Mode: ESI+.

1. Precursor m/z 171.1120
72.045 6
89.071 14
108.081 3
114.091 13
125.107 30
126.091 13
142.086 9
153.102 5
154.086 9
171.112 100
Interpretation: Ion formula C8H15N2O2+; adduct and structure open. Observed at 25.8 min. CE 35.
Fragment ions: 171.112 precursor; 154.086 C8H12NO2+ (NH3 lost); 153.102 C8H13N2O+ (H2O lost); 142.086 C7H12NO2+ (CH3N lost); 126.091 C7H12NO+ (CH3NO lost); 125.107 C7H13N2+ (CH2O2 lost); 114.091 C6H12NO+ (C2H3NO lost); 108.081 C7H10N+ (CH5NO2 lost); 89.071 C3H9N2O+ (C5H6O lost); 72.045 C3H6NO+ (C5H9NO lost)
Possible structures for C8H14N2O2 [M+H]+ (probability): 1,5-diazecane-2,6-dione, O=C1CCCCNC(=O)CCN1 (0.10); not listed (0.90)

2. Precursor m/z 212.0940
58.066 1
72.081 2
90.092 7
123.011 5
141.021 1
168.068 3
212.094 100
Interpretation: Ion formula C7H18NO4S+; adduct and structure open. Observed at 24.4 min. CE 35.
Fragment ions: 212.094 precursor; 168.068 C5H14NO3S+ (C2H4O lost); 141.021 C3H9O4S+ (C4H9N lost); 123.011 C3H7O3S+ (C4H11NO lost); 90.092 C4H12NO+; 72.081 C4H10N+; 58.066 C3H8N+

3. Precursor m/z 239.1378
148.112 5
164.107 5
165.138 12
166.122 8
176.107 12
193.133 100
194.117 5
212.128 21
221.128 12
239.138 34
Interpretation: Ion formula C12H19N2O3+; adduct and structure open. Observed at 26.5 min. CE 35.
Fragment ions: 239.138 precursor; 221.128 C12H17N2O2+ (H2O lost); 212.128 C11H18NO3+ (HCN lost); 194.117 C11H16NO2+ (CH3NO lost); 193.133 C11H17N2O+ (CH2O2 lost); 176.107 C11H14NO+ (CH5NO2 lost); 166.122 C10H16NO+ (C2H3NO2 lost); 165.138 C10H17N2+ (C2H2O3 lost); 164.107 C10H14NO+ (C2H5NO2 lost); 148.112 C10H14N+ (C2H5NO3 lost)
Possible structures for C12H18N2O3 [M+H]+ (probability): O=C(O)C1C2CNCC(C2)C2CCCC(=O)N21 (0.04); 2-amino-6-(2-formyl-5-methylpyrrol-1-yl)hexanoic acid, Cc1ccc(C=O)n1CCCCC(N)C(=O)O (in silico) (0.04); O=C(O)C1CC2(CN1)CC1(CCCC1)NC2=O (0.03); not listed (0.89)

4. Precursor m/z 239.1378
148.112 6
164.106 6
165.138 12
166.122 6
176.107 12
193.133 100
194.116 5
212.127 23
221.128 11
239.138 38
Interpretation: Ion formula C12H19N2O3+; adduct and structure open. Observed at 24.5 min. CE 35.
Fragment ions: 239.138 precursor; 221.128 C12H17N2O2+ (H2O lost); 212.127 C11H18NO3+ (HCN lost); 194.116 C11H16NO2+ (CH3NO lost); 193.133 C11H17N2O+ (CH2O2 lost); 176.107 C11H14NO+ (CH5NO2 lost); 166.122 C10H16NO+ (C2H3NO2 lost); 165.138 C10H17N2+ (C2H2O3 lost); 164.106 C10H14NO+ (C2H5NO2 lost); 148.112 C10H14N+ (C2H5NO3 lost)
Possible structures for C12H18N2O3 [M+H]+ (probability): O=C(O)C1C2CNCC(C2)C2CCCC(=O)N21 (0.04); 2-amino-6-(2-formyl-5-methylpyrrol-1-yl)hexanoic acid, Cc1ccc(C=O)n1CCCCC(N)C(=O)O (in silico) (0.04); O=C(O)C1CC2(CN1)CC1(CCCC1)NC2=O (0.03); not listed (0.89)

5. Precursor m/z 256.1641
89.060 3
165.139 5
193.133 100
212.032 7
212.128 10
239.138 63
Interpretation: Likely formula C12H18N2O3 ([M+NH4]+, ion C12H22N3O3+). Observed at 25.6 min. CE 35.
Fragment ions: 239.138 C12H19N2O3+ (NH3 lost); 212.128 C11H18NO3+ (CH4N2 lost); 193.133 C11H17N2O+ (CH5NO2 lost); 165.139 C10H17N2+ (C2H5NO3 lost)

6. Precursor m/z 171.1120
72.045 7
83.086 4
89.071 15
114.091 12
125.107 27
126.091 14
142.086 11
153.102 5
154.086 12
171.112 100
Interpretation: Ion formula C8H15N2O2+; adduct and structure open. Observed at 25.4 min. CE 35.
Fragment ions: 171.112 precursor; 154.086 C8H12NO2+ (NH3 lost); 153.102 C8H13N2O+ (H2O lost); 142.086 C7H12NO2+ (CH3N lost); 126.091 C7H12NO+ (CH3NO lost); 125.107 C7H13N2+ (CH2O2 lost); 114.091 C6H12NO+ (C2H3NO lost); 89.071 C3H9N2O+ (C5H6O lost); 83.086 C6H11+ (C2H4N2O2 lost); 72.045 C3H6NO+ (C5H9NO lost)
Possible structures for C8H14N2O2 [M+H]+ (probability): 1,5-diazecane-2,6-dione, O=C1CCCCNC(=O)CCN1 (0.10); not listed (0.90)

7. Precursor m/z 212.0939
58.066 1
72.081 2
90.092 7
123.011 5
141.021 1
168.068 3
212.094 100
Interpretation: Ion formula C7H18NO4S+; adduct and structure open. Observed at 26.1 min. CE 35.
Fragment ions: 212.094 precursor; 168.068 C5H14NO3S+ (C2H4O lost); 141.021 C3H9O4S+ (C4H9N lost); 123.011 C3H7O3S+ (C4H11NO lost); 90.092 C4H12NO+; 72.081 C4H10N+; 58.066 C3H8N+

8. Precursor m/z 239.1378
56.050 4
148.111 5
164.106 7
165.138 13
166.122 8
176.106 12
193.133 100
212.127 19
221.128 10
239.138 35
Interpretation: Ion formula C12H19N2O3+; adduct and structure open. Observed at 25.3 min. CE 35.
Fragment ions: 239.138 precursor; 221.128 C12H17N2O2+ (H2O lost); 212.127 C11H18NO3+ (HCN lost); 193.133 C11H17N2O+ (CH2O2 lost); 176.106 C11H14NO+ (CH5NO2 lost); 166.122 C10H16NO+ (C2H3NO2 lost); 165.138 C10H17N2+ (C2H2O3 lost); 164.106 C10H14NO+ (C2H5NO2 lost); 148.111 C10H14N+ (C2H5NO3 lost); 56.050 C3H6N+
Possible structures for C12H18N2O3 [M+H]+ (probability): O=C(O)C1C2CNCC(C2)C2CCCC(=O)N21 (0.04); 2-amino-6-(2-formyl-5-methylpyrrol-1-yl)hexanoic acid, Cc1ccc(C=O)n1CCCCC(N)C(=O)O (in silico) (0.04); O=C(O)C1CC2(CN1)CC1(CCCC1)NC2=O (0.03); not listed (0.89)

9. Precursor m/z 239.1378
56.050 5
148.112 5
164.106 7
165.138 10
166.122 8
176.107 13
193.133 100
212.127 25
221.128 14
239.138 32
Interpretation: Ion formula C12H19N2O3+; adduct and structure open. Class: Carboxylic acids and derivatives. Observed at 27.3 min. CE 35.
Fragment ions: 239.138 precursor; 221.128 C12H17N2O2+ (H2O lost); 212.127 C11H18NO3+ (HCN lost); 193.133 C11H17N2O+ (CH2O2 lost); 176.107 C11H14NO+ (CH5NO2 lost); 166.122 C10H16NO+ (C2H3NO2 lost); 165.138 C10H17N2+ (C2H2O3 lost); 164.106 C10H14NO+ (C2H5NO2 lost); 148.112 C10H14N+ (C2H5NO3 lost); 56.050 C3H6N+

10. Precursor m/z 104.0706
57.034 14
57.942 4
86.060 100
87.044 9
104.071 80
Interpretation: Ion formula C4H10NO2+; adduct and structure open. Observed at 27.3 min. CE 35.
Fragment ions: 104.071 precursor; 87.044 C4H7O2+ (NH3 lost); 86.060 C4H8NO+ (H2O lost); 57.034 C3H5O+ (CH5NO lost)
Possible structures for C4H9NO2 [M+H]+ (probability): HBA, CC(O)CC(N)=O (0.06); amino(oxetan-3-yl)methanol, NC(O)C1COC1 (0.04); 3-amino-2-hydroxybutanal, CC(N)C(O)C=O (0.04); not listed (0.86)

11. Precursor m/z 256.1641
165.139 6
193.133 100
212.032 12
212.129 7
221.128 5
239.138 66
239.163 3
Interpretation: Likely formula C12H18N2O3 ([M+NH4]+, ion C12H22N3O3+). Observed at 26.4 min. CE 35.
Fragment ions: 239.138 C12H19N2O3+ (NH3 lost); 221.128 C12H17N2O2+ (H2O + NH3 lost); 212.129 C11H18NO3+ (CH4N2 lost); 193.133 C11H17N2O+ (CH5NO2 lost); 165.139 C10H17N2+ (C2H5NO3 lost)

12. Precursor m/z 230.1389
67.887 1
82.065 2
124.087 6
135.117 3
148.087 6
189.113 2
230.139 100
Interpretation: Ion formula C12H16N5+; adduct and structure open. Observed at 27.2 min. CE 35.
Fragment ions: 230.139 precursor; 189.113 C10H13N4+ (C2H3N lost); 148.087 C8H10N3+ (C4H6N2 lost); 124.087 C6H10N3+; 82.065 C5H8N+

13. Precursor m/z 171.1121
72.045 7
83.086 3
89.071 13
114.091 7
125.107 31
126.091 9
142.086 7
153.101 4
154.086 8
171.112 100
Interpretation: Ion formula C8H15N2O2+; adduct and structure open. Observed at 27.1 min. CE 35.
Fragment ions: 171.112 precursor; 154.086 C8H12NO2+ (NH3 lost); 153.101 C8H13N2O+ (H2O lost); 142.086 C7H12NO2+ (CH3N lost); 126.091 C7H12NO+ (CH3NO lost); 125.107 C7H13N2+ (CH2O2 lost); 114.091 C6H12NO+ (C2H3NO lost); 89.071 C3H9N2O+ (C5H6O lost); 83.086 C6H11+ (C2H4N2O2 lost); 72.045 C3H6NO+ (C5H9NO lost)
Possible structures for C8H14N2O2 [M+H]+ (probability): 1,5-diazecane-2,6-dione, O=C1CCCCNC(=O)CCN1 (0.10); not listed (0.90)

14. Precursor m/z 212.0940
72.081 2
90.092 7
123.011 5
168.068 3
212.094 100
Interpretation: Ion formula C7H18NO4S+; adduct and structure open. Class: Organic sulfonic acids and derivatives. Observed at 25.2 min. CE 35.
Fragment ions: 212.094 precursor; 168.068 C5H14NO3S+ (C2H4O lost); 123.011 C3H7O3S+ (C4H11NO lost); 90.092 C4H12NO+; 72.081 C4H10N+
Possible structures for C7H17NO4S [M+H]+ (probability): C[N+](C)(CCO)CCCS(=O)(=O)[O-] (0.30); not listed (0.70)

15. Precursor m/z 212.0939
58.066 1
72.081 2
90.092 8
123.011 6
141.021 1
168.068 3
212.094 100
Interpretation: Ion formula C7H18NO4S+; adduct and structure open. Observed at 24.8 min. CE 35.
Fragment ions: 212.094 precursor; 168.068 C5H14NO3S+ (C2H4O lost); 141.021 C3H9O4S+ (C4H9N lost); 123.011 C3H7O3S+ (C4H11NO lost); 90.092 C4H12NO+; 72.081 C4H10N+; 58.066 C3H8N+

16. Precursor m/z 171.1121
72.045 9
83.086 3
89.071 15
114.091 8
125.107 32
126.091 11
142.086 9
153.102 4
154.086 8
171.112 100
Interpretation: Ion formula C8H15N2O2+; adduct and structure open. Observed at 26.7 min. CE 35.
Fragment ions: 171.112 precursor; 154.086 C8H12NO2+ (NH3 lost); 153.102 C8H13N2O+ (H2O lost); 142.086 C7H12NO2+ (CH3N lost); 126.091 C7H12NO+ (CH3NO lost); 125.107 C7H13N2+ (CH2O2 lost); 114.091 C6H12NO+ (C2H3NO lost); 89.071 C3H9N2O+ (C5H6O lost); 83.086 C6H11+ (C2H4N2O2 lost); 72.045 C3H6NO+ (C5H9NO lost)
Possible structures for C8H14N2O2 [M+H]+ (probability): 1,5-diazecane-2,6-dione, O=C1CCCCNC(=O)CCN1 (0.10); not listed (0.90)

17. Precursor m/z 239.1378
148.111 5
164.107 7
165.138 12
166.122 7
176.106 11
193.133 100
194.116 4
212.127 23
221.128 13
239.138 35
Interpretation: Ion formula C12H19N2O3+; adduct and structure open. Class: Carboxylic acids and derivatives. Observed at 26.9 min. CE 35.
Fragment ions: 239.138 precursor; 221.128 C12H17N2O2+ (H2O lost); 212.127 C11H18NO3+ (HCN lost); 194.116 C11H16NO2+ (CH3NO lost); 193.133 C11H17N2O+ (CH2O2 lost); 176.106 C11H14NO+ (CH5NO2 lost); 166.122 C10H16NO+ (C2H3NO2 lost); 165.138 C10H17N2+ (C2H2O3 lost); 164.107 C10H14NO+ (C2H5NO2 lost); 148.111 C10H14N+ (C2H5NO3 lost)
Possible structures for C12H18N2O3 [M+H]+ (probability): O=C(O)C1C2CNCC(C2)C2CCCC(=O)N21 (0.04); 2-amino-6-(2-formyl-5-methylpyrrol-1-yl)hexanoic acid, Cc1ccc(C=O)n1CCCCC(N)C(=O)O (in silico) (0.04); O=C(O)C1CC2(CN1)CC1(CCCC1)NC2=O (0.03); not listed (0.89)

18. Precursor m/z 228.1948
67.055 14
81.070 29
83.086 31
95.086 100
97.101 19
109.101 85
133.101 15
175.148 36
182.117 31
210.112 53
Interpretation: Ion formula C13H26NO2+; adduct and structure open. Observed at 24.3 min. CE 35.
Fragment ions: 175.148 C13H19+ (2 H2O + NH3 lost); 133.101 C10H13+ (C3H13NO2 lost); 109.101 C8H13+; 97.101 C7H13+; 95.086 C7H11+; 83.086 C6H11+; 81.070 C6H9+; 67.055 C5H7+

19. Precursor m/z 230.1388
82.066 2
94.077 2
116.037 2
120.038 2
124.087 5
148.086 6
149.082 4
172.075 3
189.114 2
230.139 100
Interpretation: Ion formula C12H16N5+; adduct and structure open. Class: Diazines. Observed at 25.9 min. CE 35.
Fragment ions: 230.139 precursor; 189.114 C10H13N4+ (C2H3N lost); 149.082 C7H9N4+ (C5H7N lost); 148.086 C8H10N3+ (C4H6N2 lost); 124.087 C6H10N3+; 116.037 C7H4N2+•; 82.066 C5H8N+

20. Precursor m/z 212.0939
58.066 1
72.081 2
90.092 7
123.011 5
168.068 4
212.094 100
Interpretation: Ion formula C7H18NO4S+; adduct and structure open. Class: Organic sulfonic acids and derivatives. Observed at 25.7 min. CE 35.
Fragment ions: 212.094 precursor; 168.068 C5H14NO3S+ (C2H4O lost); 123.011 C3H7O3S+ (C4H11NO lost); 90.092 C4H12NO+; 72.081 C4H10N+; 58.066 C3H8N+

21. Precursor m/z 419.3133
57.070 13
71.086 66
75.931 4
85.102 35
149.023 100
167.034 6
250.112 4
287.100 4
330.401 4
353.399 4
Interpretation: Ion formula C26H43O4+; adduct and structure open. Observed at 26.3 min. CE 35.
Fragment ions: 167.034 C8H7O4+; 149.023 C8H5O3+; 85.102 C6H13+; 71.086 C5H11+; 57.070 C4H9+

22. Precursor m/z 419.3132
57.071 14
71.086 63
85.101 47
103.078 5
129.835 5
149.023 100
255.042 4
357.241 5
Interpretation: Precursor ion composition C26H43O4+; no structure assigned. Observed at 24.4 min. CE 35.
Fragment ions: 357.241 C23H33O3+ (C3H10O lost); 149.023 C8H5O3+; 85.101 C6H13+; 71.086 C5H11+; 57.071 C4H9+

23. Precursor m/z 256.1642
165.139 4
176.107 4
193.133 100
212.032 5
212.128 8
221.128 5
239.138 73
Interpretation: Likely formula C12H18N2O3 ([M+NH4]+, ion C12H22N3O3+). Observed at 25.1 min. CE 35.
Fragment ions: 239.138 C12H19N2O3+ (NH3 lost); 221.128 C12H17N2O2+ (H2O + NH3 lost); 212.128 C11H18NO3+ (CH4N2 lost); 193.133 C11H17N2O+ (CH5NO2 lost)

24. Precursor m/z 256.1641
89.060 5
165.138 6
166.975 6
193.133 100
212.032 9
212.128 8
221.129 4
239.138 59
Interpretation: Likely formula C12H18N2O3 ([M+NH4]+, ion C12H22N3O3+). Observed at 26.0 min. CE 35.
Fragment ions: 239.138 C12H19N2O3+ (NH3 lost); 221.129 C12H17N2O2+ (H2O + NH3 lost); 212.128 C11H18NO3+ (CH4N2 lost); 193.133 C11H17N2O+ (CH5NO2 lost); 165.138 C10H17N2+ (C2H5NO3 lost)

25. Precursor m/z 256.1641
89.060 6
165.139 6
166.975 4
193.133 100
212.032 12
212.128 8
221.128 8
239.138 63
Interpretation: Likely formula C12H18N2O3 ([M+NH4]+, ion C12H22N3O3+). Observed at 26.8 min. CE 35.
Fragment ions: 239.138 C12H19N2O3+ (NH3 lost); 221.128 C12H17N2O2+ (H2O + NH3 lost); 212.128 C11H18NO3+ (CH4N2 lost); 193.133 C11H17N2O+ (CH5NO2 lost); 165.139 C10H17N2+ (C2H5NO3 lost)

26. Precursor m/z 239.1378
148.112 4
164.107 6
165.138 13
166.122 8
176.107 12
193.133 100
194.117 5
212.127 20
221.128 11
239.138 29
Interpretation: Ion formula C12H19N2O3+; adduct and structure open. Observed at 24.9 min. CE 35.
Fragment ions: 239.138 precursor; 221.128 C12H17N2O2+ (H2O lost); 212.127 C11H18NO3+ (HCN lost); 194.117 C11H16NO2+ (CH3NO lost); 193.133 C11H17N2O+ (CH2O2 lost); 176.107 C11H14NO+ (CH5NO2 lost); 166.122 C10H16NO+ (C2H3NO2 lost); 165.138 C10H17N2+ (C2H2O3 lost); 164.107 C10H14NO+ (C2H5NO2 lost); 148.112 C10H14N+ (C2H5NO3 lost)
Possible structures for C12H18N2O3 [M+H]+ (probability): O=C(O)C1C2CNCC(C2)C2CCCC(=O)N21 (0.04); 2-amino-6-(2-formyl-5-methylpyrrol-1-yl)hexanoic acid, Cc1ccc(C=O)n1CCCCC(N)C(=O)O (in silico) (0.04); O=C(O)C1CC2(CN1)CC1(CCCC1)NC2=O (0.03); not listed (0.89)

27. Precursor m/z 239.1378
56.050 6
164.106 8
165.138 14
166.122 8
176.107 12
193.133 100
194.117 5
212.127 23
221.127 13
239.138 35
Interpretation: Ion formula C12H19N2O3+; adduct and structure open. Observed at 25.7 min. CE 35.
Fragment ions: 239.138 precursor; 221.127 C12H17N2O2+ (H2O lost); 212.127 C11H18NO3+ (HCN lost); 194.117 C11H16NO2+ (CH3NO lost); 193.133 C11H17N2O+ (CH2O2 lost); 176.107 C11H14NO+ (CH5NO2 lost); 166.122 C10H16NO+ (C2H3NO2 lost); 165.138 C10H17N2+ (C2H2O3 lost); 164.106 C10H14NO+ (C2H5NO2 lost); 56.050 C3H6N+
Possible structures for C12H18N2O3 [M+H]+ (probability): O=C(O)C1C2CNCC(C2)C2CCCC(=O)N21 (0.04); 2-amino-6-(2-formyl-5-methylpyrrol-1-yl)hexanoic acid, Cc1ccc(C=O)n1CCCCC(N)C(=O)O (in silico) (0.04); O=C(O)C1CC2(CN1)CC1(CCCC1)NC2=O (0.03); not listed (0.89)

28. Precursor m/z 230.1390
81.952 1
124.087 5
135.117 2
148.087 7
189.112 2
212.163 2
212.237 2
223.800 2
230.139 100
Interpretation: Ion formula C12H16N5+; adduct and structure open. Observed at 24.5 min. CE 35.
Fragment ions: 230.139 precursor; 189.112 C10H13N4+ (C2H3N lost); 148.087 C8H10N3+ (C4H6N2 lost); 124.087 C6H10N3+

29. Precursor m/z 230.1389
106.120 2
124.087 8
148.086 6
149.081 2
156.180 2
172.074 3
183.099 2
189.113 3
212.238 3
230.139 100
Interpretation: Ion formula C12H16N5+; adduct and structure open. Observed at 24.9 min. CE 35.
Fragment ions: 230.139 precursor; 189.113 C10H13N4+ (C2H3N lost); 172.074 C9H8N4+•; 149.081 C7H9N4+ (C5H7N lost); 148.086 C8H10N3+ (C4H6N2 lost); 124.087 C6H10N3+

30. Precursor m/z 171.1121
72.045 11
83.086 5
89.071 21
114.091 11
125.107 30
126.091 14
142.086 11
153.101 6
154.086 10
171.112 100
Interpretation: Ion formula C8H15N2O2+; adduct and structure open. Observed at 24.2 min. CE 35.
Fragment ions: 171.112 precursor; 154.086 C8H12NO2+ (NH3 lost); 153.101 C8H13N2O+ (H2O lost); 142.086 C7H12NO2+ (CH3N lost); 126.091 C7H12NO+ (CH3NO lost); 125.107 C7H13N2+ (CH2O2 lost); 114.091 C6H12NO+ (C2H3NO lost); 89.071 C3H9N2O+ (C5H6O lost); 83.086 C6H11+ (C2H4N2O2 lost); 72.045 C3H6NO+ (C5H9NO lost)
Possible structures for C8H14N2O2 [M+H]+ (probability): 1,5-diazecane-2,6-dione, O=C1CCCCNC(=O)CCN1 (0.10); not listed (0.90)

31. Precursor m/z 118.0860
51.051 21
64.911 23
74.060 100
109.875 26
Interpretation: Ion formula C5H12NO2+; adduct and structure open. Observed at 24.4 min. CE 35.
Fragment ions: 74.060 C3H8NO+ (C2H4O lost)

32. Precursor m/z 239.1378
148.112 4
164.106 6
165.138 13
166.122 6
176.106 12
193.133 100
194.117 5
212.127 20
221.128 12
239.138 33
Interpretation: Ion formula C12H19N2O3+; adduct and structure open. Observed at 26.1 min. CE 35.
Fragment ions: 239.138 precursor; 221.128 C12H17N2O2+ (H2O lost); 212.127 C11H18NO3+ (HCN lost); 194.117 C11H16NO2+ (CH3NO lost); 193.133 C11H17N2O+ (CH2O2 lost); 176.106 C11H14NO+ (CH5NO2 lost); 166.122 C10H16NO+ (C2H3NO2 lost); 165.138 C10H17N2+ (C2H2O3 lost); 164.106 C10H14NO+ (C2H5NO2 lost); 148.112 C10H14N+ (C2H5NO3 lost)
Possible structures for C12H18N2O3 [M+H]+ (probability): O=C(O)C1C2CNCC(C2)C2CCCC(=O)N21 (0.04); 2-amino-6-(2-formyl-5-methylpyrrol-1-yl)hexanoic acid, Cc1ccc(C=O)n1CCCCC(N)C(=O)O (in silico) (0.04); O=C(O)C1CC2(CN1)CC1(CCCC1)NC2=O (0.03); not listed (0.89)

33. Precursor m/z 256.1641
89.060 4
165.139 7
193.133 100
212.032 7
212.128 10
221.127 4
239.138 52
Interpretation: Likely formula C12H18N2O3 ([M+NH4]+, ion C12H22N3O3+). Observed at 24.7 min. CE 35.
Fragment ions: 239.138 C12H19N2O3+ (NH3 lost); 212.128 C11H18NO3+ (CH4N2 lost); 193.133 C11H17N2O+ (CH5NO2 lost); 165.139 C10H17N2+ (C2H5NO3 lost)

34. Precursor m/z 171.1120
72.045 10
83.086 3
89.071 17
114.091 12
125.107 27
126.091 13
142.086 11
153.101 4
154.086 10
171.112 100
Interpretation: Ion formula C8H15N2O2+; adduct and structure open. Observed at 25.0 min. CE 35.
Fragment ions: 171.112 precursor; 154.086 C8H12NO2+ (NH3 lost); 153.101 C8H13N2O+ (H2O lost); 142.086 C7H12NO2+ (CH3N lost); 126.091 C7H12NO+ (CH3NO lost); 125.107 C7H13N2+ (CH2O2 lost); 114.091 C6H12NO+ (C2H3NO lost); 89.071 C3H9N2O+ (C5H6O lost); 83.086 C6H11+ (C2H4N2O2 lost); 72.045 C3H6NO+ (C5H9NO lost)
Possible structures for C8H14N2O2 [M+H]+ (probability): 1,5-diazecane-2,6-dione, O=C1CCCCNC(=O)CCN1 (0.10); not listed (0.90)

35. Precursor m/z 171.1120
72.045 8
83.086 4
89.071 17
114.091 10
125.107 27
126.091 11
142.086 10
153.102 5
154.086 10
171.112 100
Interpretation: Ion formula C8H15N2O2+; adduct and structure open. Observed at 24.6 min. CE 35.
Fragment ions: 171.112 precursor; 154.086 C8H12NO2+ (NH3 lost); 153.102 C8H13N2O+ (H2O lost); 142.086 C7H12NO2+ (CH3N lost); 126.091 C7H12NO+ (CH3NO lost); 125.107 C7H13N2+ (CH2O2 lost); 114.091 C6H12NO+ (C2H3NO lost); 89.071 C3H9N2O+ (C5H6O lost); 83.086 C6H11+ (C2H4N2O2 lost); 72.045 C3H6NO+ (C5H9NO lost)
Possible structures for C8H14N2O2 [M+H]+ (probability): 1,5-diazecane-2,6-dione, O=C1CCCCNC(=O)CCN1 (0.10); not listed (0.90)

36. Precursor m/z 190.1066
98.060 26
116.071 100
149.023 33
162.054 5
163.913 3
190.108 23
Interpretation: Ion formula C8H16NO4+; adduct and structure open. Observed at 26.7 min. CE 35.
Fragment ions: 190.108 precursor; 116.071 C5H10NO2+ (C3H6O2 lost); 98.060 C5H8NO+ (C3H8O3 lost)

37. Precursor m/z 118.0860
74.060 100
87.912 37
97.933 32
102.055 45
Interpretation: Ion formula C5H12NO2+; adduct and structure open. Observed at 24.8 min. CE 35.
Fragment ions: 102.055 C4H8NO2+ (CH4 lost); 74.060 C3H8NO+ (C2H4O lost)

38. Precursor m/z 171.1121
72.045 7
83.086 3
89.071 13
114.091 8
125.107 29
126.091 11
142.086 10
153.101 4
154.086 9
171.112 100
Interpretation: Ion formula C8H15N2O2+; adduct and structure open. Observed at 26.3 min. CE 35.
Fragment ions: 171.112 precursor; 154.086 C8H12NO2+ (NH3 lost); 153.101 C8H13N2O+ (H2O lost); 142.086 C7H12NO2+ (CH3N lost); 126.091 C7H12NO+ (CH3NO lost); 125.107 C7H13N2+ (CH2O2 lost); 114.091 C6H12NO+ (C2H3NO lost); 89.071 C3H9N2O+ (C5H6O lost); 83.086 C6H11+ (C2H4N2O2 lost); 72.045 C3H6NO+ (C5H9NO lost)
Possible structures for C8H14N2O2 [M+H]+ (probability): 1,5-diazecane-2,6-dione, O=C1CCCCNC(=O)CCN1 (0.10); not listed (0.90)

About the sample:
Sample origin: Mus musculus
Acquired on: Thermo Q Exactive Orbitrap
Time: embryonic day 18
Genotype: wild type dam
Treatment: 13C-glucose infusion of dam for 3 hours
Material: fetal brain
Health: normal pregnancy (euglycemic)
This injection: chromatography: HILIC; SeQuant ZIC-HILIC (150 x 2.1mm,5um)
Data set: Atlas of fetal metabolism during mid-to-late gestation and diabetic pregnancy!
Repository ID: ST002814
